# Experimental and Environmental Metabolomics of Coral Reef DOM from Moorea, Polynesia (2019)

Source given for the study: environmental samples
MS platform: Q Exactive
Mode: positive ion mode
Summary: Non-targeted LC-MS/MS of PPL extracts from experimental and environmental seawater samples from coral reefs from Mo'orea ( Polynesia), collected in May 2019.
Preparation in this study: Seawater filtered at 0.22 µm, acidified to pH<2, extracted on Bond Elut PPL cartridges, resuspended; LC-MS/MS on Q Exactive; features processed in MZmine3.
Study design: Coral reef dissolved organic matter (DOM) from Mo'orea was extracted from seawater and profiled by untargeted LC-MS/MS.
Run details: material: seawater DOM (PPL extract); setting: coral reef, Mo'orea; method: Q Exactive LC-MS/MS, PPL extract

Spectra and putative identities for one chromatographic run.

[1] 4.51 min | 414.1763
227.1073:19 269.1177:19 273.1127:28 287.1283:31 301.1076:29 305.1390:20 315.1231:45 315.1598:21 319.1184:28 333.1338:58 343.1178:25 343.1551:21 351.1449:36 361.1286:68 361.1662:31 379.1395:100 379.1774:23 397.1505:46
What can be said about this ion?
C19H28NO9+; most likely C19H24O9 as [M+NH4]+. No structure assigned.
Peaks:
  m/z 227.1073 C15H15O2+
  m/z 269.1177 C17H17O3+
  m/z 273.1127 C16H17O4+
  m/z 287.1283 C17H19O4+
  m/z 301.1076 C17H17O5+
  m/z 305.1390 C17H21O5+
  m/z 315.1231 C18H19O5+ (loss of CH9NO4)
  m/z 319.1184 C17H19O6+ (loss of C2H9NO3)
  m/z 333.1338 C18H21O6+ (loss of CH7NO3)
  m/z 343.1178 C19H19O6+ (loss of H9NO3)
  m/z 351.1449 C18H23O7+ (loss of CH5NO2)
  m/z 361.1286 C19H21O7+ (loss of 2 H2O + NH3)
  m/z 379.1395 C19H23O8+ (loss of H2O + NH3)
  m/z 397.1505 C19H25O9+ (loss of NH3)

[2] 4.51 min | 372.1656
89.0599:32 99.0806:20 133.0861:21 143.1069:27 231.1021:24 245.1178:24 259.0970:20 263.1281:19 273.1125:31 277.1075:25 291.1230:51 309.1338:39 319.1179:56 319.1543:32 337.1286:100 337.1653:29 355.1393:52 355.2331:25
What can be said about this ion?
C17H26NO8+; most likely C17H22O8 as [M+NH4]+. No structure assigned.
Peaks:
  m/z 89.0599 C4H9O2+
  m/z 99.0806 C6H11O+
  m/z 133.0861 C6H13O3+
  m/z 143.1069 C8H15O2+
  m/z 231.1021 C14H15O3+
  m/z 245.1178 C15H17O3+
  m/z 259.0970 C15H15O4+
  m/z 263.1281 C15H19O4+
  m/z 273.1125 C16H17O4+ (loss of CH9NO4)
  m/z 277.1075 C15H17O5+ (loss of C2H9NO3)
  m/z 291.1230 C16H19O5+ (loss of CH7NO3)
  m/z 309.1338 C16H21O6+ (loss of CH5NO2)
  m/z 319.1179 C17H19O6+ (loss of 2 H2O + NH3)
  m/z 337.1286 C17H21O7+ (loss of H2O + NH3)
  m/z 355.1393 C17H23O8+ (loss of NH3)

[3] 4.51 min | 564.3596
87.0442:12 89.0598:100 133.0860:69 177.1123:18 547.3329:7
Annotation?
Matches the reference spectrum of dodecaethylene glycol. Formula C24H50O13, ion [M+NH4]+, structure OCCOCCOCCOCCOCCOCCOCCOCCOCCOCCOCCOCCO. Class: Organic oxygen compounds / Organooxygen compounds.
Peaks:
  m/z 87.0442 C4H7O2+
  m/z 89.0598 C4H9O2+ from *CCOCCO
  m/z 133.0860 C6H13O3+ from *CCOCCOCCO
  m/z 177.1123 C8H17O4+ from *CCOCCOCCOCCO
  m/z 547.3329 C24H51O13+ (loss of NH3)

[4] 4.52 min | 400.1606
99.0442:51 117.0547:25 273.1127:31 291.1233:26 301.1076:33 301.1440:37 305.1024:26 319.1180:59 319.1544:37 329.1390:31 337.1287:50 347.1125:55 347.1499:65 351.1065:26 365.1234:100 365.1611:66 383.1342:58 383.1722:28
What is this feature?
C18H26NO9+; most likely C18H22O9 as [M+NH4]+. No structure assigned.
Peaks:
  m/z 99.0442 C5H7O2+
  m/z 117.0547 C5H9O3+
  m/z 273.1127 C16H17O4+
  m/z 291.1233 C16H19O5+
  m/z 301.1076 C17H17O5+ (loss of CH9NO4)
  m/z 305.1024 C16H17O6+ (loss of C2H9NO3)
  m/z 319.1180 C17H19O6+ (loss of CH7NO3)
  m/z 337.1287 C17H21O7+ (loss of CH5NO2)
  m/z 347.1125 C18H19O7+ (loss of 2 H2O + NH3)
  m/z 365.1234 C18H21O8+ (loss of H2O + NH3)
  m/z 383.1342 C18H23O9+ (loss of NH3)

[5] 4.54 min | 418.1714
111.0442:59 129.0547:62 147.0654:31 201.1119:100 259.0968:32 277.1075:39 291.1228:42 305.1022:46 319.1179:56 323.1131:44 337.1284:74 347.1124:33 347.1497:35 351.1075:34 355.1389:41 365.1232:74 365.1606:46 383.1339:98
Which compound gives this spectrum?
C18H28NO10+; most likely C18H24O10 as [M+NH4]+. No structure assigned.
Peaks:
  m/z 111.0442 C6H7O2+
  m/z 129.0547 C6H9O3+
  m/z 147.0654 C6H11O4+
  m/z 201.1119 C10H17O4+
  m/z 259.0968 C15H15O4+
  m/z 277.1075 C15H17O5+
  m/z 291.1228 C16H19O5+
  m/z 305.1022 C16H17O6+
  m/z 319.1179 C17H19O6+ (loss of CH9NO4)
  m/z 323.1131 C16H19O7+ (loss of C2H9NO3)
  m/z 337.1284 C17H21O7+ (loss of CH7NO3)
  m/z 347.1124 C18H19O7+ (loss of H9NO3)
  m/z 351.1075 C17H19O8+ (loss of CH9NO2)
  m/z 355.1389 C17H23O8+ (loss of CH5NO2)
  m/z 365.1232 C18H21O8+ (loss of 2 H2O + NH3)
  m/z 383.1339 C18H23O9+ (loss of H2O + NH3)

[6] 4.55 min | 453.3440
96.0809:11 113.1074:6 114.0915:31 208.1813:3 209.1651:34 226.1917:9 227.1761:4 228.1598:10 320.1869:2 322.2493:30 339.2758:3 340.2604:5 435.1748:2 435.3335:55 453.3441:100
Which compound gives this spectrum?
Ion formula C24H45N4O4+; adduct and structure open. Likely class: Lactams.
Peaks:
  m/z 96.0809 C6H10N+
  m/z 113.1074 C6H13N2+
  m/z 114.0915 C6H12NO+
  m/z 208.1813 C12H22N3+
  m/z 209.1651 C12H21N2O+
  m/z 226.1917 C12H24N3O+
  m/z 227.1761 C12H23N2O2+
  m/z 228.1598 C12H22NO3+
  m/z 322.2493 C18H32N3O2+
  m/z 339.2758 C18H35N4O2+
  m/z 340.2604 C18H34N3O3+
  m/z 435.3335 C24H43N4O3+ (loss of H2O)
  m/z 453.3441 precursor

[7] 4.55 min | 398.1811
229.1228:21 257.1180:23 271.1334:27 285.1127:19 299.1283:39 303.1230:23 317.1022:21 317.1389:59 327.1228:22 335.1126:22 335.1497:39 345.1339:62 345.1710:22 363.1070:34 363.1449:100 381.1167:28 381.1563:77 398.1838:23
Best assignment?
C19H28NO8+; most likely C19H24O8 as [M+NH4]+. No structure assigned.
Peaks:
  m/z 229.1228 C15H17O2+
  m/z 257.1180 C16H17O3+
  m/z 271.1334 C17H19O3+
  m/z 285.1127 C17H17O4+
  m/z 299.1283 C18H19O4+ (loss of CH9NO4)
  m/z 303.1230 C17H19O5+ (loss of C2H9NO3)
  m/z 317.1022 C17H17O6+ (loss of C2H11NO2)
  m/z 317.1389 C18H21O5+ (loss of CH7NO3)
  m/z 327.1228 C19H19O5+ (loss of H9NO3)
  m/z 335.1126 C17H19O7+ (loss of C2H9NO)
  m/z 335.1497 C18H23O6+ (loss of CH5NO2)
  m/z 345.1339 C19H21O6+ (loss of 2 H2O + NH3)
  m/z 363.1449 C19H23O7+ (loss of H2O + NH3)
  m/z 398.1838 precursor

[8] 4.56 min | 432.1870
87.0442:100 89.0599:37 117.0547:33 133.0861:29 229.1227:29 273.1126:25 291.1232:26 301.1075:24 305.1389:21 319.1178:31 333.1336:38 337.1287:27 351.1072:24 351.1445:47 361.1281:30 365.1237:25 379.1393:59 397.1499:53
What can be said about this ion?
C19H30NO10+; most likely C19H26O10 as [M+NH4]+. No structure assigned.
Peaks:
  m/z 87.0442 C4H7O2+
  m/z 89.0599 C4H9O2+
  m/z 117.0547 C5H9O3+
  m/z 133.0861 C6H13O3+
  m/z 229.1227 C15H17O2+
  m/z 273.1126 C16H17O4+
  m/z 291.1232 C16H19O5+
  m/z 301.1075 C17H17O5+
  m/z 305.1389 C17H21O5+
  m/z 319.1178 C17H19O6+
  m/z 333.1336 C18H21O6+ (loss of CH9NO4)
  m/z 337.1287 C17H21O7+ (loss of C2H9NO3)
  m/z 351.1072 C17H19O8+ (loss of C2H11NO2)
  m/z 351.1445 C18H23O7+ (loss of CH7NO3)
  m/z 361.1281 C19H21O7+ (loss of H9NO3)
  m/z 365.1237 C18H21O8+ (loss of CH9NO2)
  m/z 379.1393 C19H23O8+ (loss of 2 H2O + NH3)
  m/z 397.1499 C19H25O9+ (loss of H2O + NH3)

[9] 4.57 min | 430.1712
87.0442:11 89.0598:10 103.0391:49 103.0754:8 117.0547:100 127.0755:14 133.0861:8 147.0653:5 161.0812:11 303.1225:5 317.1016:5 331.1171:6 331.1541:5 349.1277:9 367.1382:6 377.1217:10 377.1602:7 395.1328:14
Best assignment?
C19H28NO10+; most likely C19H24O10 as [M+NH4]+. No structure assigned.
Peaks:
  m/z 87.0442 C4H7O2+
  m/z 89.0598 C4H9O2+
  m/z 103.0391 C4H7O3+
  m/z 103.0754 C5H11O2+
  m/z 117.0547 C5H9O3+
  m/z 127.0755 C7H11O2+
  m/z 133.0861 C6H13O3+
  m/z 147.0653 C6H11O4+
  m/z 161.0812 C7H13O4+
  m/z 303.1225 C17H19O5+
  m/z 317.1016 C17H17O6+
  m/z 331.1171 C18H19O6+ (loss of CH9NO4)
  m/z 349.1277 C18H21O7+ (loss of CH7NO3)
  m/z 367.1382 C18H23O8+ (loss of CH5NO2)

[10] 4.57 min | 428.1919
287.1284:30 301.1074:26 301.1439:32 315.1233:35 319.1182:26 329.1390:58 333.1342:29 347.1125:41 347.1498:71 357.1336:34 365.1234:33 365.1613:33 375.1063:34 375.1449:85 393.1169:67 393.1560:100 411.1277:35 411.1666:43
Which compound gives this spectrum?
C20H30NO9+; most likely C20H26O9 as [M+NH4]+. No structure assigned.
Peaks:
  m/z 287.1284 C17H19O4+
  m/z 301.1074 C17H17O5+
  m/z 301.1439 C18H21O4+
  m/z 315.1233 C18H19O5+
  m/z 319.1182 C17H19O6+
  m/z 329.1390 C19H21O5+ (loss of CH9NO4)
  m/z 333.1342 C18H21O6+ (loss of C2H9NO3)
  m/z 347.1125 C18H19O7+ (loss of C2H11NO2)
  m/z 347.1498 C19H23O6+ (loss of CH7NO3)
  m/z 357.1336 C20H21O6+ (loss of H9NO3)
  m/z 365.1234 C18H21O8+ (loss of C2H9NO)
  m/z 375.1449 C20H23O7+ (loss of 2 H2O + NH3)
  m/z 393.1560 C20H25O8+ (loss of H2O + NH3)
  m/z 411.1666 C20H27O9+ (loss of NH3)

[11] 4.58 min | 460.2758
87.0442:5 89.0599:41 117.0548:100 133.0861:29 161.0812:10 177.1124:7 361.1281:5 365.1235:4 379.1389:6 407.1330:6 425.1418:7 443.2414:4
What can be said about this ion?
C19H42NO11+; most likely C19H38O11 as [M+NH4]+. No structure assigned. Likely class: Carboxylic acids and derivatives.
Peaks:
  m/z 87.0442 C4H7O2+
  m/z 89.0599 C4H9O2+
  m/z 117.0548 C5H9O3+
  m/z 133.0861 C6H13O3+
  m/z 161.0812 C7H13O4+
  m/z 177.1124 C8H17O4+
Candidates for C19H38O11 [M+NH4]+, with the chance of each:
  COC(=O)COCCOCCOCCOCCOCCOCCOCCOCCO, p=23%
  O=C(O)CCOCCOCCOCCOCCOCCOCCOCCOCCO, p=7%
  not listed, p=70%

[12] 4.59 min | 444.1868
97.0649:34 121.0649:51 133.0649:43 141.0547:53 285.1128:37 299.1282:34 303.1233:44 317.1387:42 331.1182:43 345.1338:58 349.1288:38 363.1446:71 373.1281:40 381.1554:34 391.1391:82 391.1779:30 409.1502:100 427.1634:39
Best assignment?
C20H30NO10+; most likely C20H26O10 as [M+NH4]+. No structure assigned.
Peaks:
  m/z 97.0649 C6H9O+
  m/z 121.0649 C8H9O+
  m/z 133.0649 C9H9O+
  m/z 141.0547 C7H9O3+
  m/z 285.1128 C17H17O4+
  m/z 299.1282 C18H19O4+
  m/z 303.1233 C17H19O5+
  m/z 317.1387 C18H21O5+
  m/z 331.1182 C18H19O6+
  m/z 345.1338 C19H21O6+ (loss of CH9NO4)
  m/z 349.1288 C18H21O7+ (loss of C2H9NO3)
  m/z 363.1446 C19H23O7+ (loss of CH7NO3)
  m/z 373.1281 C20H21O7+ (loss of H9NO3)
  m/z 381.1554 C19H25O8+ (loss of CH5NO2)
  m/z 391.1391 C20H23O8+ (loss of 2 H2O + NH3)
  m/z 409.1502 C20H25O9+ (loss of H2O + NH3)
